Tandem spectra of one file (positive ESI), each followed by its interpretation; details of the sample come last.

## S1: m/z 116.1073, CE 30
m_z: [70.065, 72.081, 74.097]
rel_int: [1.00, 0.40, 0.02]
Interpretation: Ion formula C6H14NO+; adduct and structure open. Eluted at 7.9 min.
Peak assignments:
70.065 = C4H8N+
72.081 = C4H10N+

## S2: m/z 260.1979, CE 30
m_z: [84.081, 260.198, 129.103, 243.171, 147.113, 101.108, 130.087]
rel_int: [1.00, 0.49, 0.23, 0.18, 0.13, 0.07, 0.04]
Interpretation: Level 2: H-Lys-Leu-OH | C12H25N3O3 | [M+H]+ | CC(C)CC(NC(=O)C(N)CCCCN)C(=O)O No standard was run, so an isomer is possible. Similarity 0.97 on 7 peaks. Eluted at 8.9 min.
Peak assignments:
84.081 = C5H10N+
101.108 = C5H13N2+
129.103 = C6H13N2O+
130.087 = C6H12NO2+
147.113 = C6H15N2O2+
243.171 = C12H23N2O3+
260.198 = C12H26N3O3+ (precursor)

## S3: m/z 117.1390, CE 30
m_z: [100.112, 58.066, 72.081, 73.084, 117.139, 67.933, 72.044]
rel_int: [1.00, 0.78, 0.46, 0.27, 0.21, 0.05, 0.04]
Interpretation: Likely formula C6H16N2 ([M+H]+, ion C6H17N2+). Eluted at 8.0 min.
Peak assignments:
58.066 = C3H8N+
72.081 = C4H10N+
100.112 = C6H14N+
117.139 = C6H17N2+ (precursor)

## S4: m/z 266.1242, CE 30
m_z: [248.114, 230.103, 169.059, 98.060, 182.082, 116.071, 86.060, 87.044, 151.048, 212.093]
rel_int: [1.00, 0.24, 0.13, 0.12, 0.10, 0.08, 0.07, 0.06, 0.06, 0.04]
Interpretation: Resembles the [M+H]+ spectrum of a known compound (O=CC(NCC(O)CO)C(O)C(O)C(O)CO, m/z 254.1234); the precursor differs by +C. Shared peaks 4, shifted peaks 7. That gives C10H19NO7 ([M+H]+). The scaffold is a hypothesis. Eluted at 8.7 min.
Peak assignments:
86.060 = C4H8NO+
98.060 = C5H8NO+
116.071 = C5H10NO2+
182.082 = C9H12NO3+
212.093 = C10H14NO4+
230.103 = C10H16NO5+
248.114 = C10H18NO6+

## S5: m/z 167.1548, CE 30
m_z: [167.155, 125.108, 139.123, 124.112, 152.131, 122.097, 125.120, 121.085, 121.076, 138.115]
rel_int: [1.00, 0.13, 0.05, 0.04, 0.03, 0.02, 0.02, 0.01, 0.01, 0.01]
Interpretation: Ion formula C10H19N2+; adduct and structure open. Eluted at 7.6 min.
Peak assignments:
122.097 = C8H12N+
124.112 = C8H14N+
125.108 = C7H13N2+
139.123 = C8H15N2+
167.155 = C10H19N2+ (precursor)

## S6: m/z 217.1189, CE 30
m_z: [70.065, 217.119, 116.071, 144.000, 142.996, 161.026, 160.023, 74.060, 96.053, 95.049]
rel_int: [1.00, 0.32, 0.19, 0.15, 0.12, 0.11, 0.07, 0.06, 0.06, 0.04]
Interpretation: Likely formula C9H16N2O4 ([M+H]+, ion C9H17N2O4+). Eluted at 8.3 min.
Peak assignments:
70.065 = C4H8N+
74.060 = C3H8NO+
116.071 = C5H10NO2+
217.119 = C9H17N2O4+ (precursor)
Chance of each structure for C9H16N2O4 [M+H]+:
prolylthreonine, CC(O)C(NC(=O)C1CCCN1)C(=O)O: 0.47
H-thr-pro-oh, CC(O)C(N)C(=O)N1CCCC1C(=O)O: 0.04
not listed: 0.49

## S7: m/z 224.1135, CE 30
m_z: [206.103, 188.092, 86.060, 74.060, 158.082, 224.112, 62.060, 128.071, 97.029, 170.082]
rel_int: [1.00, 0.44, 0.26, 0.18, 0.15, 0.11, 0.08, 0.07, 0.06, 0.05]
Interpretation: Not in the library, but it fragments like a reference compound (CC(NC(C=O)C(O)C(O)C(O)CO)C(O)O) offset by -30.0106 = -CH2O. (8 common, 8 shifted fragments) Ion C8H18NO6+, neutral C8H17NO6. Eluted at 8.5 min.
Peak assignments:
62.060 = C2H8NO+
74.060 = C3H8NO+
86.060 = C4H8NO+
97.029 = C5H5O2+
128.071 = C6H10NO2+
158.082 = C7H12NO3+
170.082 = C8H12NO3+
188.092 = C8H14NO4+
206.103 = C8H16NO5+
224.112 = C8H18NO6+ (precursor)

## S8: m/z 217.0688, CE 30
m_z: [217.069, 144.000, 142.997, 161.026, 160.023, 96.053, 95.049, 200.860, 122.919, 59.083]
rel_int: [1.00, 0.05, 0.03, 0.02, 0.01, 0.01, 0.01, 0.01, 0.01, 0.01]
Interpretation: No confident match or formula. Eluted at 8.0 min.

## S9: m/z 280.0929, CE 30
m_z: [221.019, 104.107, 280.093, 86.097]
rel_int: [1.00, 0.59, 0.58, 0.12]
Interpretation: C8H20NO6P, seen as [M+Na]+; assigned to Glycero-3-phosphocholine, C[N+](C)(C)CCOP(=O)([O-])OCC(O)CO. Eluted at 8.7 min.
Peak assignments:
86.097 = C5H12N+
104.107 = C5H14NO+ choline
221.019 = C5H11NaO6P+ from *CCOP(=O)([O-])OCC(O)CO
280.093 = C8H20NNaO6P+ (precursor)
Chance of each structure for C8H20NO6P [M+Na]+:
Glycero-3-phosphocholine, C[N+](C)(C)CCOP(=O)([O-])OCC(O)CO: 0.98
not listed: 0.02

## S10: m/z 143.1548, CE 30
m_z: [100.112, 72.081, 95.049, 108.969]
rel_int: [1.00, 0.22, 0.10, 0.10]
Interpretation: Ion formula C8H19N2+; adduct and structure open. Eluted at 7.7 min.
Peak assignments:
72.081 = C4H10N+
100.112 = C6H14N+

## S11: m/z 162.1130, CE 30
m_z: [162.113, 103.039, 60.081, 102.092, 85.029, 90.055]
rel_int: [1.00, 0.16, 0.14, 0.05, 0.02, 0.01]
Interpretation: Ion formula C7H16NO3+; adduct and structure open. Eluted at 7.8 min.
Peak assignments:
60.081 = C3H10N+
85.029 = C4H5O2+
90.055 = C3H8NO2+
102.092 = C5H12NO+
103.039 = C4H7O3+
162.113 = C7H16NO3+ (precursor)

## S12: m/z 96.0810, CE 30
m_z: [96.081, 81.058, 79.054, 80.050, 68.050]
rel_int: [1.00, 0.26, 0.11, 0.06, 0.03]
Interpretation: Likely formula C6H9N ([M+H]+, ion C6H10N+). Eluted at 8.1 min.
Peak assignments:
68.050 = C4H6N+
79.054 = C6H7+
80.050 = C5H6N+
96.081 = C6H10N+ (precursor)
Chance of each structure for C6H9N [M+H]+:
2,5-Dimethyl-1H-pyrrole, Cc1ccc(C)[nH]1: 0.47
2,4-dimethyl-1H-pyrrole, Cc1c[nH]c(C)c1: 0.06
2,3-dimethyl-1H-pyrrole, Cc1cc[nH]c1C: 0.05
3,4-dimethyl-1H-pyrrole, Cc1c[nH]cc1C: 0.03
not listed: 0.39

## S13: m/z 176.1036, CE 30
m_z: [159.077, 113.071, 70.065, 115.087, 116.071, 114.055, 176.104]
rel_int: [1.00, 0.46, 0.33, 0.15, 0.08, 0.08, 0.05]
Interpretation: [M+H]+ of Citrulline (C6H13N3O3); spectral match. NC(=O)NCCCC(N)C(=O)O Stereochemistry is not determined. Eluted at 8.9 min.
Peak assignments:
70.065 = C4H8N+
113.071 = C5H9N2O+
114.055 = C5H8NO2+
115.087 = C5H11N2O+
116.071 = C5H10NO2+ from *CCCC(N)C(=O)O
159.077 = C6H11N2O3+
176.104 = C6H14N3O3+ (precursor)

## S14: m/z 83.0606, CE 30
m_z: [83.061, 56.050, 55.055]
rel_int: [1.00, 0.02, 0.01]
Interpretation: Ion formula C4H7N2+; adduct and structure open. Possibly formed in the source. Eluted at 8.7 min.
Peak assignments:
56.050 = C3H6N+
83.061 = C4H7N2+ (precursor)

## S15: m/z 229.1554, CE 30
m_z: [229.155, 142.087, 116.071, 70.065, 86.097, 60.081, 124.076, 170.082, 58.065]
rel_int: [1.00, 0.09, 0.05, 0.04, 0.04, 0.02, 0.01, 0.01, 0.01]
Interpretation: Ion formula C11H21N2O3+; adduct and structure open. Eluted at 7.4 min.
Peak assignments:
58.065 = C3H8N+
60.081 = C3H10N+
70.065 = C4H8N+
86.097 = C5H12N+
116.071 = C5H10NO2+
124.076 = C7H10NO+
142.087 = C7H12NO2+
170.082 = C8H12NO3+
229.155 = C11H21N2O3+ (precursor)

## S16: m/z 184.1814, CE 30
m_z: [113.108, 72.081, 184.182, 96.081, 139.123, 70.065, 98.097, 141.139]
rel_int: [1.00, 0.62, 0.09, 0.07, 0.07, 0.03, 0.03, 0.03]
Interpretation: Ion formula C10H22N3+; adduct and structure open. Eluted at 8.1 min.
Peak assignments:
72.081 = C4H10N+
96.081 = C6H10N+
113.108 = C6H13N2+
139.123 = C8H15N2+
184.182 = C10H22N3+ (precursor)

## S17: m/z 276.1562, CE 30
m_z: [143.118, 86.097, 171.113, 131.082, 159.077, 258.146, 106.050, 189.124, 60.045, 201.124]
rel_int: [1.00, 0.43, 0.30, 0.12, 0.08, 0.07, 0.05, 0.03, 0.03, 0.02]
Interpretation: Likely formula C11H21N3O5 ([M+H]+, ion C11H22N3O5+). Eluted at 8.1 min.
Peak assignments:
86.097 = C5H12N+
106.050 = C3H8NO3+
131.082 = C5H11N2O2+
143.118 = C7H15N2O+
159.077 = C6H11N2O3+
171.113 = C8H15N2O2+
258.146 = C11H20N3O4+
Chance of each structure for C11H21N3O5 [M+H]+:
Gly-Leu-Ser, CC(C)CC(NC(=O)CN)C(=O)NC(CO)C(=O)O: 0.15
not listed: 0.85

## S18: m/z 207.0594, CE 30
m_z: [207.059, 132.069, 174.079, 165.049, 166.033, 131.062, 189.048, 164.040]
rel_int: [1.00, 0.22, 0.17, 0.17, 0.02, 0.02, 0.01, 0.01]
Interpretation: Likely formula C10H10N2OS ([M+H]+, ion C10H11N2OS+). Eluted at 7.7 min.
Peak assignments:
131.062 = C8H7N2+
132.069 = C8H8N2+•
165.049 = C8H9N2S+
166.033 = C8H8NOS+
174.079 = C10H10N2O+•
189.048 = C10H9N2S+
207.059 = C10H11N2OS+ (precursor)

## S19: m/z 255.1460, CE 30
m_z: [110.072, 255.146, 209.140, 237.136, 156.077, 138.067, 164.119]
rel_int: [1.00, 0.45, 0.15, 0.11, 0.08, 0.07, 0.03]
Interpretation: Formula C11H18N4O3, ion [M+H]+. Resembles histidyl-dl-valine (CC(C)C(NC(=O)C(N)Cc1c[nH]cn1)C(=O)O) but not peak for peak; possibly an isomer. Eluted at 8.8 min.
Peak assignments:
110.072 = C5H8N3+
138.067 = C6H8N3O+
156.077 = C6H10N3O2+
164.119 = C9H14N3+
209.140 = C10H17N4O+
237.136 = C11H17N4O2+
255.146 = C11H19N4O3+ (precursor)

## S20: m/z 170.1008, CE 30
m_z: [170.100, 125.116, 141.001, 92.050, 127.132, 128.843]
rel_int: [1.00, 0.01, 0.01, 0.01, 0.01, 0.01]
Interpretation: No confident match or formula. Eluted at 7.8 min.

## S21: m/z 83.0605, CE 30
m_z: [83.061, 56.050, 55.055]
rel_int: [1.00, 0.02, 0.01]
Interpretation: Ion formula C4H7N2+; adduct and structure open. Possibly formed in the source. Eluted at 8.2 min.
Peak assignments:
56.050 = C3H6N+
83.061 = C4H7N2+ (precursor)

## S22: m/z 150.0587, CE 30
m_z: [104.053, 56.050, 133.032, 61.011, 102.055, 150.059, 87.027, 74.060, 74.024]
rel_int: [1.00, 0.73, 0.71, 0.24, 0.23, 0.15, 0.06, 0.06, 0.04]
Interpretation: Methionine, C5H11NO2S, [M+H]+, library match (level 2). SMILES CSCCC(N)C(=O)O No standard was run, so an isomer is possible. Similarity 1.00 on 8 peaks. Eluted at 7.5 min.
Peak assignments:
56.050 = C3H6N+
61.011 = C2H5S+
74.024 = C2H4NO2+
74.060 = C3H8NO+
87.027 = C4H7S+
102.055 = C4H8NO2+
104.053 = C4H10NS+
133.032 = C5H9O2S+
150.059 = C5H12NO2S+ (precursor)

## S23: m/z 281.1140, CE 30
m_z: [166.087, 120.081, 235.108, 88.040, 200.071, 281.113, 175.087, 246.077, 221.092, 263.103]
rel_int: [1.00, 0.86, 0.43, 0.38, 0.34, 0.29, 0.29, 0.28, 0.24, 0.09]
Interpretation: Putatively Asp-Phe (C13H16N2O5, [M+H]+): C(=O)(O)CC(N)C(=O)NC(Cc1ccccc1)C(=O)O Isomers are not excluded. Eluted at 8.3 min.
Peak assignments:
88.040 = C3H6NO2+
120.081 = C8H10N+ phenylalanine immonium
166.087 = C9H12NO2+ from *NC(Cc1ccccc1)C(=O)O
175.087 = C10H11N2O+
200.071 = C12H10NO2+
221.092 = C11H13N2O3+ from *C(N)C(=O)NC(Cc1ccccc1)C(=O)O
235.108 = C12H15N2O3+
246.077 = C13H12NO4+
263.103 = C13H15N2O4+
281.113 = C13H17N2O5+ (precursor)

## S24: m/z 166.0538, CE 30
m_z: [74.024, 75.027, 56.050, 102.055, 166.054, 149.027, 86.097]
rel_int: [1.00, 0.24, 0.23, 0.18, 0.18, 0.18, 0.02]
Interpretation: [M+H]+, C5H11NO3S, CS(=O)CCC(N)C(=O)O, Methionine sulfoxide [level 2]. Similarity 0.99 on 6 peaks. Eluted at 8.7 min.
Peak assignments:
56.050 = C3H6N+
74.024 = C2H4NO2+
102.055 = C4H8NO2+ from *CCC(N)C(=O)O
149.027 = C5H9O3S+
166.054 = C5H12NO3S+ (precursor)

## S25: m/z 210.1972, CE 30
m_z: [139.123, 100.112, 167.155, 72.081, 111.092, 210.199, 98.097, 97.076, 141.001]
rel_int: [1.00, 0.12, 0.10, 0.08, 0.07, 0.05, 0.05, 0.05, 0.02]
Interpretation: Ion formula C12H24N3+; adduct and structure open. Eluted at 8.1 min.
Peak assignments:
72.081 = C4H10N+
97.076 = C5H9N2+
98.097 = C6H12N+
100.112 = C6H14N+
111.092 = C6H11N2+
139.123 = C8H15N2+
167.155 = C10H19N2+
210.199 = C12H24N3+ (precursor)

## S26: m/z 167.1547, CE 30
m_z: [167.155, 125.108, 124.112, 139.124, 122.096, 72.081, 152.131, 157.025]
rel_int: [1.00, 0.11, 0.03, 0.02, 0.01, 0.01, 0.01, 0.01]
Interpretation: Ion formula C10H19N2+; adduct and structure open. Eluted at 9.1 min.
Peak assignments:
72.081 = C4H10N+
122.096 = C8H12N+
124.112 = C8H14N+
125.108 = C7H13N2+
139.124 = C8H15N2+
167.155 = C10H19N2+ (precursor)

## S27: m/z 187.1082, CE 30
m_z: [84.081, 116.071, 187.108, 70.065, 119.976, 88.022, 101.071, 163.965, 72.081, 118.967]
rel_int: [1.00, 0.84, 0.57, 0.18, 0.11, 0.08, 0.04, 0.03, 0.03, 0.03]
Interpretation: Likely formula C8H14N2O3 ([M+H]+, ion C8H15N2O3+). Eluted at 8.2 min.
Peak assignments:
70.065 = C4H8N+
84.081 = C5H10N+
101.071 = C4H9N2O+
116.071 = C5H10NO2+
187.108 = C8H15N2O3+ (precursor)
Chance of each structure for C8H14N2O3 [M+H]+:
Alanyl-proline, CC(N)C(=O)N1CCCC1C(=O)O: 0.15
not listed: 0.85

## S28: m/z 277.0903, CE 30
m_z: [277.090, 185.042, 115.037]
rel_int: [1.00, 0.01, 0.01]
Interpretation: Likely formula C9H18O8 ([M+Na]+, ion C9H18NaO8+). Class: Glycerolipids. Eluted at 7.9 min.
Peak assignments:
115.037 = C3H8NaO3+
185.042 = C6H10NaO5+
277.090 = C9H18NaO8+ (precursor)
Chance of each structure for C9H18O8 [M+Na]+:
OCC(O)COC1OC(CO)C(O)C(O)C1O: 0.43
2-(alpha-galactosyl)glycerol, OCC(CO)OC1OC(CO)C(O)C(O)C1O: 0.29
not listed: 0.28

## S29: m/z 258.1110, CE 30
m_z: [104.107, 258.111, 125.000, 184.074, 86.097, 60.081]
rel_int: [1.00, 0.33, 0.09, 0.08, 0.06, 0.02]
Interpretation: Putatively Glycero-3-phosphocholine (C8H21NO6P, [M]+): C[N+](C)(C)CCOP(=O)(O)OCC(O)CO A positional isomer or stereoisomer could give the same spectrum. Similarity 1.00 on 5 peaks. Eluted at 8.7 min.
Peak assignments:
60.081 = C3H10N+
86.097 = C5H12N+
104.107 = C5H14NO+
125.000 = C2H6O4P+
184.074 = C5H15NO4P+
258.111 = C8H21NO6P+ (precursor)

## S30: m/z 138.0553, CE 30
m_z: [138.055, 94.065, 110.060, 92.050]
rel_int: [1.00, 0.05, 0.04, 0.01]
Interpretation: Ion formula C7H8NO2+; adduct and structure open. Eluted at 7.6 min.
Peak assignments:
92.050 = C6H6N+
94.065 = C6H8N+
110.060 = C6H8NO+
138.055 = C7H8NO2+ (precursor)

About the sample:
Source: Homo sapiens
Mass spectrometer: Thermo Q Exactive Plus Orbitrap
Sample: material: jejunum lumen supernatant; time: time point 14; method: HILIC, positive mode; factor: Time point 14
Study: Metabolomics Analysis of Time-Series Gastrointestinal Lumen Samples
